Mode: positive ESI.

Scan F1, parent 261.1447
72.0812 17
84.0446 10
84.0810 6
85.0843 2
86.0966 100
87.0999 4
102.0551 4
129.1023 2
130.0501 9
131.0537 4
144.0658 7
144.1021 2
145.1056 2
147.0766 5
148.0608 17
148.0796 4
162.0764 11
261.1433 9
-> Neutral formula C11H20N2O5 ([M+H]+); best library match Leu-Glu, SMILES CC(C)CC(N)C(=O)NC(CCC(=O)O)C(=O)O. A positional isomer or stereoisomer could give the same spectrum. tR 1.2 min.
Peak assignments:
- 261.1433 = C11H21N2O5+ precursor
- 162.0764 = C6H12NO4+ (loss of C5H9NO)
- 148.0608 = C5H10NO4+
- 147.0766 = C5H11N2O3+
- 130.0501 = C5H8NO3+
- 129.1023 = C6H13N2O+
- 102.0551 = C4H8NO2+
- 86.0966 = C5H12N+
- 84.0810 = C5H10N+
- 84.0446 = C4H6NO+
- 72.0812 = C4H10N+

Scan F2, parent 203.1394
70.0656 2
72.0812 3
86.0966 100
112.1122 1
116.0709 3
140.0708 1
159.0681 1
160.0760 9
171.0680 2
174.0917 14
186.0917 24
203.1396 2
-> C9H19N2O3+; most likely C9H18N2O3 as [M+H]+. No structure assigned. Class: Carboxylic acids and derivatives. tR 1.2 min.
Structure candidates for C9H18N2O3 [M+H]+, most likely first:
- Ala-Ile, CCC(C)C(NC(=O)C(C)N)C(=O)O: 8%
- Ala-Leu, CC(C)CC(NC(=O)C(C)N)C(=O)O: 3%
- none of these: 89%
Peak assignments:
- 203.1396 = C9H19N2O3+ precursor
- 86.0966 = C5H12N+

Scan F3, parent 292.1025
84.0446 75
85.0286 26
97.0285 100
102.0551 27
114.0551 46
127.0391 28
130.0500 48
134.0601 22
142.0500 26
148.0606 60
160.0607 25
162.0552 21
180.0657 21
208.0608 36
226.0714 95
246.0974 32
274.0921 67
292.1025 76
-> Ion formula C11H18NO8+; adduct and structure open. tR 1.2 min.
Peak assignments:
- 292.1025 = C11H18NO8+ precursor
- 274.0921 = C11H16NO7+ (loss of H2O)
- 246.0974 = C10H16NO6+ (loss of CH2O2)
- 226.0714 = C10H12NO5+ (loss of CH6O3)
- 208.0608 = C10H10NO4+ (loss of CH8O4)
- 180.0657 = C9H10NO3+
- 162.0552 = C9H8NO2+
- 160.0607 = C6H10NO4+
- 148.0606 = C5H10NO4+
- 142.0500 = C6H8NO3+
- 134.0601 = C8H8NO+
- 130.0500 = C5H8NO3+
- 127.0391 = C6H7O3+
- 114.0551 = C5H8NO2+
- 102.0551 = C4H8NO2+
- 97.0285 = C5H5O2+
- 85.0286 = C4H5O2+
- 84.0446 = C4H6NO+

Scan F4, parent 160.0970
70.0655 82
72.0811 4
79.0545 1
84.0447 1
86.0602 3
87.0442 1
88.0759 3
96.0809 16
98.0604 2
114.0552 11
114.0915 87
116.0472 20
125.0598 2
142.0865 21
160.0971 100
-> C7H14NO3+; most likely C7H13NO3 as [M+H]+. No structure assigned. tR 1.2 min.
Structure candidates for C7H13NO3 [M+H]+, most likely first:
- Medicanine, O=C(O)C1CCN1CCCO: 49%
- 1-(2-hydroxyethyl)pyrrolidine-2-carboxylic acid, O=C(O)C1CCCN1CCO: 6%
- none of these: 45%
Peak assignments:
- 160.0971 = C7H14NO3+ precursor
- 142.0865 = C7H12NO2+ (loss of H2O)
- 114.0915 = C6H12NO+ (loss of CH2O2)
- 114.0552 = C5H8NO2+ (loss of C2H6O)
- 96.0809 = C6H10N+ (loss of CH2O2 + H2O)
- 72.0811 = C4H10N+ (loss of C3H4O3)
- 70.0655 = C4H8N+ (loss of C3H6O3)

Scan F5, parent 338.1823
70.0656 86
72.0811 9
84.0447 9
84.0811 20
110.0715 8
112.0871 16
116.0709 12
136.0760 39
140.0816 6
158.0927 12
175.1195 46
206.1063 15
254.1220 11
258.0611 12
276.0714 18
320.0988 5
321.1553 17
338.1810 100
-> C15H24N5O4+; most likely C15H23N5O4 as [M+H]+. No structure assigned. tR 1.2 min.
Structure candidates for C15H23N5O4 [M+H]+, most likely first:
- Kyotorphin, N=C(N)NCCCC(NC(=O)C(N)Cc1ccc(O)cc1)C(=O)O: 47%
- Arginyltyrosine, N=C(N)NCCCC(N)C(=O)NC(Cc1ccc(O)cc1)C(=O)O: 26%
- none of these: 27%
Peak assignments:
- 338.1810 = C15H24N5O4+ precursor
- 321.1553 = C15H21N4O4+ (loss of NH3)
- 206.1063 = C11H14N2O2+•
- 175.1195 = C6H15N4O2+
- 158.0927 = C6H12N3O2+
- 140.0816 = C6H10N3O+
- 136.0760 = C8H10NO+
- 116.0709 = C5H10NO2+
- 112.0871 = C5H10N3+
- 110.0715 = C5H8N3+
- 84.0811 = C5H10N+
- 84.0447 = C4H6NO+
- 72.0811 = C4H10N+
- 70.0656 = C4H8N+

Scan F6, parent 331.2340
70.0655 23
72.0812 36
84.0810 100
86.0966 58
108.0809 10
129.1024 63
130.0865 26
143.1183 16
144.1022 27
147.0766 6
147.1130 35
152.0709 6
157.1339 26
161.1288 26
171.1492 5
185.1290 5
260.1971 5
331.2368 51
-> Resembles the [M+H]+ spectrum of isoleucylisoleucyllysine (CCC(C)C(N)C(=O)NC(C(=O)NC(CCCCN)C(=O)O)C(C)CC, m/z 373.2809); the precursor differs by -C3H6. Likely C15H30N4O4, observed as [M+H]+. The link is tentative. tR 1.2 min.
Peak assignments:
- 331.2368 = C15H31N4O4+ precursor
- 260.1971 = C12H26N3O3+ (loss of C3H5NO)
- 185.1290 = C9H17N2O2+
- 157.1339 = C8H17N2O+
- 147.1130 = C6H15N2O2+
- 130.0865 = C6H12NO2+
- 129.1024 = C6H13N2O+
- 86.0966 = C5H12N+
- 84.0810 = C5H10N+
- 72.0812 = C4H10N+
- 70.0655 = C4H8N+

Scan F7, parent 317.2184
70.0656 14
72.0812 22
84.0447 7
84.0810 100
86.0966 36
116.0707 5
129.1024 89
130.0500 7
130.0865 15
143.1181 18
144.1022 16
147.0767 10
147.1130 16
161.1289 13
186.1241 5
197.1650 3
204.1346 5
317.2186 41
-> Level 3: related to the [M+H]+ ion of Lysyl-Isoleucine, CCC(C)C(NC(=O)C(N)CCCCN)C(=O)O, with +C2H3NO (+57.0215 Da). Formula C14H28N4O4, [M+H]+. The scaffold is a hypothesis. tR 1.2 min.
Peak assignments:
- 317.2186 = C14H29N4O4+ precursor
- 204.1346 = C8H18N3O3+
- 197.1650 = C11H21N2O+
- 186.1241 = C8H16N3O2+
- 147.1130 = C6H15N2O2+
- 147.0767 = C5H11N2O3+
- 144.1022 = C7H14NO2+
- 143.1181 = C7H15N2O+
- 130.0865 = C6H12NO2+
- 130.0500 = C5H8NO3+
- 129.1024 = C6H13N2O+
- 116.0707 = C5H10NO2+
- 86.0966 = C5H12N+
- 84.0810 = C5H10N+
- 84.0447 = C4H6NO+
- 72.0812 = C4H10N+
- 70.0656 = C4H8N+

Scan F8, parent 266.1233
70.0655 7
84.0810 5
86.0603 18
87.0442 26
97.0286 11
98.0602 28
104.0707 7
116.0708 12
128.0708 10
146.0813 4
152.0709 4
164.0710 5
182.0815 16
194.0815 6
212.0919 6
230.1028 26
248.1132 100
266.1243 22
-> Ion formula C10H20NO7+; adduct and structure open. Class: Carboxylic acids and derivatives. tR 1.2 min.
Peak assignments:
- 266.1243 = C10H20NO7+ precursor
- 248.1132 = C10H18NO6+ (loss of H2O)
- 230.1028 = C10H16NO5+ (loss of 2 H2O)
- 212.0919 = C10H14NO4+ (loss of 3 H2O)
- 194.0815 = C10H12NO3+ (loss of H8O4)
- 182.0815 = C9H12NO3+ (loss of CH8O4)
- 164.0710 = C9H10NO2+
- 152.0709 = C8H10NO2+
- 128.0708 = C6H10NO2+
- 116.0708 = C5H10NO2+
- 104.0707 = C4H10NO2+
- 98.0602 = C5H8NO+
- 97.0286 = C5H5O2+
- 87.0442 = C4H7O2+
- 86.0603 = C4H8NO+
- 84.0810 = C5H10N+
- 70.0655 = C4H8N+

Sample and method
Organism listed for the study: Solanum lycopersicum
MS platform: Q Exactive
Study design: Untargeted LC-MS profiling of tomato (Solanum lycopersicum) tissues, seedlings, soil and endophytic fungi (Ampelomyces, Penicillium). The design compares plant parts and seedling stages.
Extract: methanol-water (1:1)
Method: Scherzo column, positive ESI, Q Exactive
Project: Tomato Endophyte Positive Mode
Tags: Tomato, Endophyte
